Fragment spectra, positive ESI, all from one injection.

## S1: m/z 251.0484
- Main peaks [> 10 %]: 88.0392 [C3H6NO2+] 120.0443 [C7H6NO+] 147.0552 [C8H7N2O+] 251.0480 [precursor]
- Other peaks [≤ 10 %]: 112.0036 [C4H2NO3+] 125.9557 178.0316 [C9H8NOS+] 184.7837
Call: Ion C11H11N2O3S+, likely [M+H]+ of C11H10N2O3S; structure open. Retention 97 s.
Possible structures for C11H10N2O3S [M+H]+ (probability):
  O=C(O)C1CSC2(N1)C(=O)Nc1ccccc12, p=26%
  O=C(O)C1CSC2Nc3ccccc3C(=O)N21 (in silico), p=9%
  none of these, p=65%

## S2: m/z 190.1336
- Main peaks [> 10 %]: 95.0603 [C5H7N2+] 96.0807 [C6H10N+] 108.0804 [C7H10N+] 190.1338 [precursor]
- Other peaks [≤ 10 %]: 73.9302 102.0545 149.0231 149.9402 167.9519
Call: Ion C11H16N3+, likely [M+H]+ of C11H15N3; structure open. Retention 132 s.
Possible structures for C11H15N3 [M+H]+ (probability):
  5-[2-(2,5-dimethylpyrrol-1-yl)ethyl]-1H-imidazole, Cc1ccc(C)n1CCc1cnc[nH]1, p=41%
  none of these, p=59%

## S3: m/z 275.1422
- Main peaks [> 10 %]: 86.0060 [C3H4NS+] 97.0107 [C5H5S+] 132.0114 [C4H6NO2S+] 135.0804 [C9H11O+] 154.1223 [C9H16NO+] 169.0680 [C9H13OS+] 212.1102 [C11H18NOS+] 229.1369 [C11H21N2OS+] 230.1213 [C11H20NO2S+] 258.1163 [C12H20NO3S+] 275.1419 [precursor]
- Other peaks [≤ 10 %]: 109.1011 [C8H13+] 151.0578 [C9H11S+] 195.0842 [C11H15OS+]
Call: Ion C12H23N2O3S+, likely [M+H]+ of C12H22N2O3S; structure open. Likely class: Carboxylic acids and derivatives. Retention 133 s.
Possible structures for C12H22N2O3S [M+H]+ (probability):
  NC(=O)CCCCCCCC1NC(C(=O)O)CS1 (in silico), p=13%
  none of these, p=87%

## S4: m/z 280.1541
- Main peaks [> 10 %]: 60.0811 [C3H10N+] 85.0285 [C4H5O2+] 280.1543 [precursor]
- Other peaks [≤ 10 %]: 222.7405
Call: The ion is C15H22NO4+. Retention 137 s.

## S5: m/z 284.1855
- Main peaks [> 10 %]: 85.0286 [C4H5O2+] 95.0855 [C7H11+] 284.1864 [precursor]
- Other peaks [≤ 10 %]: 60.0811 [C3H10N+] 65.0603 81.0694 [C6H9+] 200.8206 263.7139
Call: The ion is C15H26NO4+. Likely class: Fatty Acyls. Retention 183 s.

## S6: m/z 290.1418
- Main peaks [> 10 %]: 86.0059 [C3H4NS+] 93.0699 [C7H9+] 97.0106 [C5H5S+] 132.0117 [C4H6NO2S+] 135.0803 [C9H11O+] 151.0579 [C9H11S+] 154.1227 [C9H16NO+] 169.0681 [C9H13OS+] 186.1487 [C10H20NO2+] 212.1102 [C11H18NOS+] 244.1358 [C12H22NO2S+] 258.1156 [C12H20NO3S+] 273.1151 [C13H21O4S+] 290.1413 [precursor]
Call: Ion C13H24NO4S+, likely [M+H]+ of C13H23NO4S; structure open. Likely class: Carboxylic acids and derivatives. Retention 206 s.
Possible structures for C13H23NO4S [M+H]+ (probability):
  COC(=O)CCCCCCCC1NC(C(=O)O)CS1 (in silico), p=21%
  none of these, p=79%

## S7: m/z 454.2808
- Main peaks [> 10 %]: 89.0598 290.2111 [C18H28NO2+] 454.2789 [precursor]
- Other peaks [≤ 10 %]: 55.9720 76.0885 84.8658 133.0858 146.9674 235.7913 308.2221 [C18H30NO3+] 436.2689 [C24H38NO6+]
Call: The ion is C24H40NO7+. Retention 220 s.

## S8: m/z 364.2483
- Main peaks [> 10 %]: 332.2221 [C20H30NO3+] 346.2385 [C21H32NO3+] 364.2482 [precursor]
- Other peaks [≤ 10 %]: 52.8950 138.0398 168.0874 179.1203 262.9560 314.2123 [C20H28NO2+]
Call: Ion C21H34NO4+, likely [M+H]+ of C21H33NO4; structure open. Likely class: Prenol lipids. Retention 247 s.
Possible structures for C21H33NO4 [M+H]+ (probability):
  CCN1CC2CCC(OC)C34C2CC(C13)C1(O)CC(O)C2CC4C1C2O (in silico), p=6%
  COC1CC2(O)C3CC4C5(C)CCC(O)C4(C4CC1C(O)C42)C3N(C)C5 (in silico), p=5%
  none of these, p=89%

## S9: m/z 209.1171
- Main peaks [> 10 %]: 84.9597 149.0961 [C10H13O+] 209.1166 [precursor]
- Other peaks [≤ 10 %]: 107.0855 [C8H11+] 149.0598 [C9H9O2+] 151.1108 [C10H15O+] 206.9883
Call: The ion is C12H17O3+. Retention 263 s.

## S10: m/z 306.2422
- Main peaks [> 10 %]: 288.2316 [C19H30NO+] 306.2415 [precursor]
- Other peaks [≤ 10 %]: 118.9396 167.9934
Call: The ion is C19H32NO2+. Retention 270 s.

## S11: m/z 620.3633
- Main peaks [> 10 %]: 97.1012 [C7H13+] 107.0855 [C8H11+] 125.0959 [C8H13O+] 153.0912 [C9H13O2+] 171.1012 [C9H15O3+] 189.1118 [C9H17O4+] 227.1277 [C12H19O4+] 397.2216 [C21H33O7+] 415.2316 [C21H35O8+]
- Other peaks [≤ 10 %]: 55.0547 [C4H7+] 67.0545 [C5H7+] 83.0856 [C6H11+] 245.1375 [C12H21O5+] 379.2102
Call: Ion formula probably C30H54NO12+. Retention 335 s.

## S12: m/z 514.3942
- Main peaks [> 10 %]: 71.0858 [C5H11+] 85.1011 [C6H13+] 89.0597 [C4H9O2+] 133.0854 [C6H13O3+]
- Other peaks [≤ 10 %]: 51.0770 81.0699 [C6H9+] 141.1367 142.0807 245.7347 324.9866 463.9809 467.7535
Call: Ion C25H56NO9+, likely [M+NH4]+ of C25H52O9; structure open. Likely class: Organooxygen compounds. Retention 355 s.
Possible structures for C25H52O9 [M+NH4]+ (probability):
  CCCCCCCCCOCCOCCOCCOCCOCCOCCOCCOCCO, p=46%
  CC(C)CCCCCCOCCOCCOCCOCCOCCOCCOCCOCCO (in silico), p=3%
  none of these, p=51%

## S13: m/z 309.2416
- Main peaks [> 10 %]: 55.0548 [C4H7+] 69.0702 [C5H9+] 81.0698 [C6H9+] 95.0852 [C7H11+] 109.1012 [C8H13+] 281.2473 [C18H33O2+] 309.2408 [precursor]
- Other peaks [≤ 10 %]: 57.0337 [C3H5O+] 107.0855 [C8H11+] 121.1014 [C9H13+] 123.1168 [C9H15+] 148.0380 235.2010 279.2431
Call: The ion is C19H33O3+. Retention 378 s.

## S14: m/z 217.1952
- Main peaks [> 10 %]: 133.1012 [C10H13+] 135.1165 [C10H15+] 147.1167 [C11H15+] 152.9394 161.1323 [C12H17+] 217.1953 [precursor]
- Other peaks [≤ 10 %]: 81.0700 [C6H9+] 95.0853 [C7H11+] 119.0853 [C9H11+] 133.9271 151.9379
Call: The ion is C16H25+. Retention 383 s.

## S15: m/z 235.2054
- Main peaks [> 10 %]: 57.0702 [C4H9+] 81.0700 [C6H9+] 95.0854 [C7H11+] 109.1009 [C8H13+] 123.1158 [C9H15+] 130.0717 135.1167 [C10H15+] 137.1320 [C10H17+] 174.9278 179.1065 193.9299 211.9404 217.1949 [C16H25+] 235.2050 [precursor]
Call: The ion is C16H27O+. Retention 383 s.

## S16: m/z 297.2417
- Main peaks [> 10 %]: 57.0704 [C4H9+] 67.0545 [C5H7+] 71.0858 [C5H11+] 81.0700 [C6H9+] 83.0858 [C6H11+] 85.1012 [C6H13+] 95.0856 [C7H11+] 97.1012 [C7H13+] 109.1008 [C8H13+] 123.1171 [C9H15+] 197.1901 [C13H25O+] 237.2207 [C16H29O+] 297.2422 [precursor]
- Other peaks [≤ 10 %]: 107.0853 [C8H11+]
Call: The ion is C18H33O3+. Retention 406 s.

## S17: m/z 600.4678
- Main peaks [> 10 %]: 57.0703 [C4H9+] 71.0858 [C5H11+] 89.0598 [C4H9O2+] 133.0856 [C6H13O3+]
- Other peaks [≤ 10 %]: 73.0651 [C4H9O+] 85.1013 [C6H13+] 148.1091 177.1116 [C8H17O4+] 486.8176
Call: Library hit: Polidocanol; C30H62O10; [M+NH4]+; CCCCCCCCCCCCOCCOCCOCCOCCOCCOCCOCCOCCOCCO. Chain isomers are possible. (Organic oxygen compounds > Organooxygen compounds). Retention 424 s.

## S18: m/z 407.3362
- Main peaks [> 10 %]: 57.0704 [C4H9+] 71.0859 [C5H11+] 85.1011 [C6H13+] 89.0597 133.0858
- Other peaks [≤ 10 %]: 73.0651 [C4H9O+] 87.9405 107.0706 199.0818 261.7466 303.2021
Call: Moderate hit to Laureth-5, CCCCCCCCCCCCOCCOCCOCCOCCOCCO; C22H46O6 as [M+H]+. The formula is firmer than the structure. Chain, branch and double-bond positions are not determined. Compound class: Organic oxygen compounds / Organooxygen compounds. Retention 429 s.

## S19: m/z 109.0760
- Main peaks [> 10 %]: 109.0760 [precursor]
- Other peaks [≤ 10 %]: 68.0498 [C4H6N+] 69.0450 [C3H5N2+] 87.0040
Call: The ion is C6H9N2+. Retention 704 s.

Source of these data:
Organism: Rattus norvegicus
MS platform: Q Exactive
Preparation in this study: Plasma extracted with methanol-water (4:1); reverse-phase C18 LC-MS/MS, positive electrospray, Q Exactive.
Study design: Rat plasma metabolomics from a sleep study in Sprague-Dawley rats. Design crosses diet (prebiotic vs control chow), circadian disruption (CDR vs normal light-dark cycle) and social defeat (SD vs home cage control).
Sample metadata: strain: Sprague-Dawley; time: day 60; extract: methanol-water (4:1); treatment: control diet; latitude and longitude as deposited: 40.10 N, 102.50 W; material: blood plasma; method: C18 reverse phase, positive mode, Q Exactive; light cycle: circadian disruption
Dataset: ONR Primary - Rat - plasma
